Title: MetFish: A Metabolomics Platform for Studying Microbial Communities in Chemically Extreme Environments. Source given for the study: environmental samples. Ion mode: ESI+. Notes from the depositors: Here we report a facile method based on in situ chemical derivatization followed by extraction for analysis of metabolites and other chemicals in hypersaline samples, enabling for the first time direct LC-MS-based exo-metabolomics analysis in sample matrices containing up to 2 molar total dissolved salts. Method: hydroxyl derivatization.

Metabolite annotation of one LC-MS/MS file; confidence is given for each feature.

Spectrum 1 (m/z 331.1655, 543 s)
97.0658:4[C6H9O+] 101.0605:3 118.0658:2 120.0814:6[C8H10N+] 123.0810:5[C8H11O+] 134.0972:6[C9H12N+] 148.0764:3 149.0840:17[C9H11NO+•] 164.0710:6[C9H10NO2+] 192.0662:100[C10H10NO3+] 193.0699:6 268.0971:2 281.1292:24[C17H17N2O2+ (CH6O2 lost)] 282.1323:2 295.1448:2 299.1394:5 313.1545:2
What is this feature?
Level 4: C18H22N2O4 | [M+H]+.

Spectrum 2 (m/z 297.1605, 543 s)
109.0893:2 118.0655:3 134.0970:83[C9H12N+] 135.1003:4 148.1127:2 149.0839:3 162.0558:2 176.0713:2 177.0791:7 239.1548:5 253.1704:5 283.1450:27[C17H19N2O2+ (CH2 lost)] 297.1606:100[C18H21N2O2+ (precursor)]
Annotation?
The ion is C18H21N2O2+.

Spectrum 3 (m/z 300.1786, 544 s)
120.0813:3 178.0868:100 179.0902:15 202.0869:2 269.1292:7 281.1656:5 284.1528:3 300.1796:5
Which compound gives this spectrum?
Unassigned.
